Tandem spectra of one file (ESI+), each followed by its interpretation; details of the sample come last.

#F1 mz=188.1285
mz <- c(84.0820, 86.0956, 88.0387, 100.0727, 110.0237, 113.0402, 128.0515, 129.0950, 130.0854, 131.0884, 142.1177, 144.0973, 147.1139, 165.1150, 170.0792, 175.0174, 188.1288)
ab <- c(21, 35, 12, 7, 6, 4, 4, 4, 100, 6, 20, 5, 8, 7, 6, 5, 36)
ion <- c(NA, "C5H12N+", "C3H6NO2+", NA, NA, NA, NA, NA, "C6H12NO2+", NA, NA, NA, NA, NA, NA, NA, "C9H18NO3+ precursor")
Annotation?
C9H18NO3+; most likely C9H17NO3 as [M+H]+. No structure assigned. Likely class: Carboxylic acids and derivatives. RT = 35 s.
Possible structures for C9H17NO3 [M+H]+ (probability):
- 2-(butylamino)-4-oxopentanoic acid, CCCCNC(CC(C)=O)C(=O)O (0.12)
- not listed (0.88)

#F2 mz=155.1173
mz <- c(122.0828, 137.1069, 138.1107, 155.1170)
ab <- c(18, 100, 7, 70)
ion <- c("C7H10N2+•", "C8H13N2+", NA, "C8H15N2O+ precursor")
Identity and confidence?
The ion is C8H15N2O+. RT = 40 s.
Possible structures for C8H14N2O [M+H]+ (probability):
- (2-tert-butyl-1H-imidazol-5-yl)methanol, CC(C)(C)c1ncc(CO)[nH]1 (0.10)
- (5-methyl-2-propan-2-yl-1H-imidazol-4-yl)methanol, Cc1[nH]c(C(C)C)nc1CO (0.05)
- (2-butyl-1H-imidazol-5-yl)methanol, CCCCc1ncc(CO)[nH]1 (0.04)
- not listed (0.81)

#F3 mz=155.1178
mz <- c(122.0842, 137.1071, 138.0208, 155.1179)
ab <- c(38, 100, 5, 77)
ion <- c("C7H10N2+•", "C8H13N2+", NA, "C8H15N2O+ precursor")
What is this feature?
The ion is C8H15N2O+. RT = 41 s.
Possible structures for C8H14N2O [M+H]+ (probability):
- (2-tert-butyl-1H-imidazol-5-yl)methanol, CC(C)(C)c1ncc(CO)[nH]1 (0.10)
- (5-methyl-2-propan-2-yl-1H-imidazol-4-yl)methanol, Cc1[nH]c(C(C)C)nc1CO (0.05)
- (2-butyl-1H-imidazol-5-yl)methanol, CCCCc1ncc(CO)[nH]1 (0.04)
- not listed (0.81)

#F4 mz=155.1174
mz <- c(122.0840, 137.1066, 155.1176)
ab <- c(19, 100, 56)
ion <- c("C7H10N2+•", "C8H13N2+", "C8H15N2O+ precursor")
Best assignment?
The ion is C8H15N2O+. RT = 42 s.
Possible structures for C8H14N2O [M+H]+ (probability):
- (2-tert-butyl-1H-imidazol-5-yl)methanol, CC(C)(C)c1ncc(CO)[nH]1 (0.10)
- (5-methyl-2-propan-2-yl-1H-imidazol-4-yl)methanol, Cc1[nH]c(C(C)C)nc1CO (0.05)
- (2-butyl-1H-imidazol-5-yl)methanol, CCCCc1ncc(CO)[nH]1 (0.04)
- not listed (0.81)

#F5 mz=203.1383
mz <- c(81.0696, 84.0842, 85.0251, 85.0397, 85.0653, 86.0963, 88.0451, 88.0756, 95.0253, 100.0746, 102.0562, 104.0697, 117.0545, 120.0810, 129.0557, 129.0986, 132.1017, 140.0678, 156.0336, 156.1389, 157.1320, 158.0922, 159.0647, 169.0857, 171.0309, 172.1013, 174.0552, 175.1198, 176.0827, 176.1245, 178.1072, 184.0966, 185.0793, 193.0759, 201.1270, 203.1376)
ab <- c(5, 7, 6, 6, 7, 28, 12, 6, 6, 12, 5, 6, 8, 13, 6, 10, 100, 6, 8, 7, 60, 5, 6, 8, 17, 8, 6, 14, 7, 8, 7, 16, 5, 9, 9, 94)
ion <- c("C6H9+", NA, NA, "C3H5N2O+", "C5H9O+", "C5H12N+", NA, "C4H10NO+", NA, "C5H10NO+", NA, "C4H10NO2+", "C5H9O3+", "C8H10N+", NA, NA, "C6H14NO2+", NA, NA, NA, NA, NA, NA, NA, NA, NA, NA, NA, NA, NA, NA, NA, NA, NA, NA, "C9H19N2O3+ precursor")
Which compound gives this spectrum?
C9H19N2O3+; most likely C9H18N2O3 as [M+H]+. No structure assigned. Likely class: Carboxylic acids and derivatives. RT = 48 s.
Possible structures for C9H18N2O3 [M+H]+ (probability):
- Ala-Ile, CCC(C)C(NC(=O)C(C)N)C(=O)O (0.30)
- Ala-Leu, CC(C)CC(NC(=O)C(C)N)C(=O)O (0.30)
- not listed (0.40)

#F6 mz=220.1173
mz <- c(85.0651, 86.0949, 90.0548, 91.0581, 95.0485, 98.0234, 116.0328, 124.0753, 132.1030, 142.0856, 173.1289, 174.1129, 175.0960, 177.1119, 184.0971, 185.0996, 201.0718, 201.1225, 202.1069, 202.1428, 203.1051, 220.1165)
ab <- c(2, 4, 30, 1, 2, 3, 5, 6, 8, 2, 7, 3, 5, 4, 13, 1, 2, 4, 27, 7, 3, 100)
ion <- c("C5H9O+", NA, "C3H8NO2+", NA, "C6H7O+", "C4H4NO2+", NA, "C7H10NO+", NA, "C7H12NO2+", NA, "C8H16NO3+", NA, NA, "C9H14NO3+", NA, NA, NA, "C9H16NO4+", NA, NA, "C9H18NO5+ precursor")
Annotation?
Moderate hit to pantothenic acid, CC(C)(CO)C(O)C(=O)NCCC(=O)O; C9H17NO5 as [M+H]+. The formula is firmer than the structure. Compound class: Organic oxygen compounds / Organooxygen compounds. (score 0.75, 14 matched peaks). RT = 50 s

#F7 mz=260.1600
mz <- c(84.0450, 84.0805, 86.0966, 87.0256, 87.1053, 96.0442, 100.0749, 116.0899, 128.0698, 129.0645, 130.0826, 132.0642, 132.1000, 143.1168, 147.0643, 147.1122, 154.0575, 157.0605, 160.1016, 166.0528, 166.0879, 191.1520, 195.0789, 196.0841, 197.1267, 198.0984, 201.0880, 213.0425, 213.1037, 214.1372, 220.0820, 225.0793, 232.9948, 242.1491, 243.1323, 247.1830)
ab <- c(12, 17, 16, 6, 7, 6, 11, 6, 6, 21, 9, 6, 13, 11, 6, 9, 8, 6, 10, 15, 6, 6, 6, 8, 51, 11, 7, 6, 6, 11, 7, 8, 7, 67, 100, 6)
ion <- c("C4H6NO+", "C5H10N+", "C5H12N+", NA, NA, "C5H6NO+", "C5H10NO+", NA, "C6H10NO2+", "C5H9N2O2+", NA, "C5H10NO3+", NA, "C7H15N2O+", "C6H11O4+", "C6H15N2O2+", NA, "C6H9N2O3+", NA, NA, NA, NA, NA, NA, NA, "C9H14N2O3+•", NA, NA, NA, NA, NA, NA, NA, "C11H20N3O3+", "C11H19N2O4+", NA)
What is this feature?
The ion is C11H22N3O4+. RT = 51 s

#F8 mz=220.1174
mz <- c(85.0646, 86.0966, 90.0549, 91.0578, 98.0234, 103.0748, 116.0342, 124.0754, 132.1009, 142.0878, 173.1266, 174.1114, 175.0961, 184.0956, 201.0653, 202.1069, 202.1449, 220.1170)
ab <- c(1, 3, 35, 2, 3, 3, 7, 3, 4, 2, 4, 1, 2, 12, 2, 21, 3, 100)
ion <- c("C5H9O+", NA, "C3H8NO2+", NA, "C4H4NO2+", "C5H11O2+", "C4H6NO3+", "C7H10NO+", NA, NA, NA, "C8H16NO3+", NA, "C9H14NO3+", NA, "C9H16NO4+", NA, "C9H18NO5+ precursor")
Annotation?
Tentative: pantothenic acid (C9H17NO5, [M+H]+), CC(C)(CO)C(O)C(=O)NCCC(=O)O, or a close isomer. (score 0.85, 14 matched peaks). RT = 52 s

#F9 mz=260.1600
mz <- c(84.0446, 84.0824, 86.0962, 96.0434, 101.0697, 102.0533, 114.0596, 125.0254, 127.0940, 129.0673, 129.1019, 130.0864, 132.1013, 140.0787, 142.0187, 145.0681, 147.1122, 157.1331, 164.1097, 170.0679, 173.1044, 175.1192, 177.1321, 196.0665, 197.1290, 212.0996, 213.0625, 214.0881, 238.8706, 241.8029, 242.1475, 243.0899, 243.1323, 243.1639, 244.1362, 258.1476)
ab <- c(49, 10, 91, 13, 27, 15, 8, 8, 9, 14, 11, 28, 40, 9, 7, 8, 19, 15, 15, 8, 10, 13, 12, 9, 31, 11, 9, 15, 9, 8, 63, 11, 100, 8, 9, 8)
ion <- c("C4H6NO+", NA, "C5H12N+", "C5H6NO+", "C4H9N2O+", NA, NA, NA, NA, NA, "C6H13N2O+", "C6H12NO2+", "C6H14NO2+", NA, NA, NA, "C6H15N2O2+", "C8H17N2O+", NA, NA, NA, NA, NA, NA, NA, NA, NA, NA, NA, NA, NA, NA, "C11H19N2O4+", NA, NA, NA)
Which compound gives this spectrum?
The ion is C11H22N3O4+. RT = 54 s

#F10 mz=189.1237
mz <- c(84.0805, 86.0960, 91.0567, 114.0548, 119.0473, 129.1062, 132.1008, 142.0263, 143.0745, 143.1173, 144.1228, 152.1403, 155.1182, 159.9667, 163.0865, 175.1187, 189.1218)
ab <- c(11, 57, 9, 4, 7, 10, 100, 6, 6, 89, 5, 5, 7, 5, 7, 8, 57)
ion <- c("C5H10N+", "C5H12N+", NA, "C5H8NO2+", NA, NA, "C6H14NO2+", NA, NA, "C7H15N2O+", NA, NA, NA, NA, NA, NA, "C8H17N2O3+ precursor")
Best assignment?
C8H17N2O3+; most likely C8H16N2O3 as [M+H]+. No structure assigned. Likely class: Carboxylic acids and derivatives. RT = 58 s.
Possible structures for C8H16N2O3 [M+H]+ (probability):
- Gly-Ile, CCC(C)C(NC(=O)CN)C(=O)O (0.15)
- Gly-Leu, CC(C)CC(NC(=O)CN)C(=O)O (0.12)
- not listed (0.73)

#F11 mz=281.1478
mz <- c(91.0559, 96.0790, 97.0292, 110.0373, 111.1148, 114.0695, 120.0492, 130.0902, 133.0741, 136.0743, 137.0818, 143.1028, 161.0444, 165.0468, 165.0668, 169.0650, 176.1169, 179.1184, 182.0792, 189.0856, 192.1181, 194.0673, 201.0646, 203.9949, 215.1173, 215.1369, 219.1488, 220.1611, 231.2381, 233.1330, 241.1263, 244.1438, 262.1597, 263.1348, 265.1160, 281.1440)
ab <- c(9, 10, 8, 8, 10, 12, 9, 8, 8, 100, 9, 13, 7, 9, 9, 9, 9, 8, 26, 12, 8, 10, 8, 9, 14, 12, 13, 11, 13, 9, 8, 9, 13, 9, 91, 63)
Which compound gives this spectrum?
Not annotated. RT = 65 s

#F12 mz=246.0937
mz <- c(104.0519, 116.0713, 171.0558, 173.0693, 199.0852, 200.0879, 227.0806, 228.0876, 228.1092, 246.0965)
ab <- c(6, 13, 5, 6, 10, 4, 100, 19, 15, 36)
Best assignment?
Unknown. RT = 70 s

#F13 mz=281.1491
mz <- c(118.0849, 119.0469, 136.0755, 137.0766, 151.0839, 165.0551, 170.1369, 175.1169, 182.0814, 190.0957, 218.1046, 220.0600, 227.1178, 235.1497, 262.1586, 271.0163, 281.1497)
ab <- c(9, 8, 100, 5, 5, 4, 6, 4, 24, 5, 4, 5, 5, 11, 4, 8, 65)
ion <- c(NA, NA, "C8H10NO+", NA, NA, "C9H9O3+", NA, NA, "C9H12NO3+", NA, NA, NA, "C14H15N2O+", NA, NA, NA, "C14H21N2O4+ precursor")
Which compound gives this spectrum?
C14H21N2O4+; most likely C14H20N2O4 as [M+H]+. No structure assigned. Likely class: Carboxylic acids and derivatives. RT = 71 s.
Possible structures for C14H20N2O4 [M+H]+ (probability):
- CCCC(N)C(=O)NC(Cc1ccc(O)cc1)C(=O)O (0.05)
- Tyrosyl-Valine, CC(C)C(NC(=O)C(N)Cc1ccc(O)cc1)C(=O)O (0.04)
- Val-Tyr, CC(C)C(N)C(=O)NC(Cc1ccc(O)cc1)C(=O)O (0.04)
- not listed (0.87)

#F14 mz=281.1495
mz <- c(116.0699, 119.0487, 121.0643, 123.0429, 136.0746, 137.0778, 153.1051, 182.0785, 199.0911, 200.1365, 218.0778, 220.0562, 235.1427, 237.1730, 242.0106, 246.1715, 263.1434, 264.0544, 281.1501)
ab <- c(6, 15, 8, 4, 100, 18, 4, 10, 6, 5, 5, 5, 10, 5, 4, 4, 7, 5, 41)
ion <- c("C5H10NO2+", "C8H7O+", "C8H9O+", "C7H7O2+", "C8H10NO+", NA, NA, NA, NA, NA, NA, NA, "C13H19N2O2+", NA, NA, NA, NA, NA, "C14H21N2O4+ precursor")
Annotation?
C14H21N2O4+; most likely C14H20N2O4 as [M+H]+. No structure assigned. Likely class: Carboxylic acids and derivatives. RT = 72 s.
Possible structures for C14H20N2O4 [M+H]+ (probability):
- Tyrosyl-Valine, CC(C)C(NC(=O)C(N)Cc1ccc(O)cc1)C(=O)O (0.08)
- CCCC(NC(=O)C(N)Cc1ccc(O)cc1)C(=O)O (in silico) (0.04)
- not listed (0.88)

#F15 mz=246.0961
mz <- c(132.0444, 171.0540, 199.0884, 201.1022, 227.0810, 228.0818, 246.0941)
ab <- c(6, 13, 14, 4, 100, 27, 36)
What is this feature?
Unassigned. RT = 76 s

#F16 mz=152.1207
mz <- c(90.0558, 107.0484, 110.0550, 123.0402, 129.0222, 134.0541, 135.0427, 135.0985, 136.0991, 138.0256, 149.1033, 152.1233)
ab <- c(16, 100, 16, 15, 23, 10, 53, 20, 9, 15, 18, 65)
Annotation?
No confident match or formula. RT = 84 s

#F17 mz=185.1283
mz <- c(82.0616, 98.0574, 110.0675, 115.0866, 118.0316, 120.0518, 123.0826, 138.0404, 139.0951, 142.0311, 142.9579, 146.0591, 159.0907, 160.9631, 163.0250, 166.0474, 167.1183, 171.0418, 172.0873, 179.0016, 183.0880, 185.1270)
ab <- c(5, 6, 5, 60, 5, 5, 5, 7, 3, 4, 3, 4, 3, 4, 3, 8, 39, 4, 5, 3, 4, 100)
ion <- c(NA, NA, NA, "C5H11N2O+", NA, NA, NA, NA, NA, NA, NA, NA, NA, NA, NA, NA, "C9H15N2O+", NA, NA, NA, NA, "C9H17N2O2+ precursor")
Annotation?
The ion is C9H17N2O2+. RT = 92 s

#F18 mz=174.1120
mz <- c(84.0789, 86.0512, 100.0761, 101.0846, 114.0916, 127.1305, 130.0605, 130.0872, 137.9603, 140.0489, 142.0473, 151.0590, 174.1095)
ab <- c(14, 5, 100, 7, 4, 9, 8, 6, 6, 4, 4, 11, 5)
ion <- c(NA, NA, "C5H10NO+", NA, "C6H12NO+", NA, NA, NA, NA, NA, NA, NA, NA)
Annotation?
C8H16NO3+; most likely C8H15NO3 as [M+H]+. No structure assigned. RT = 92 s

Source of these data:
Species: Homo sapiens
MS platform: maXis
Study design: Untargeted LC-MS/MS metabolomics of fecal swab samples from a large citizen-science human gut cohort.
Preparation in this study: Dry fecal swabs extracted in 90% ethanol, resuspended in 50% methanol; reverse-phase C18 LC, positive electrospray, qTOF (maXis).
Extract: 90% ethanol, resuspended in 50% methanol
Clinical group: unhealthy (not otherwise specified)
Material: feces
Project: AmericanGut3K dataset
Keywords: Fecal
Repository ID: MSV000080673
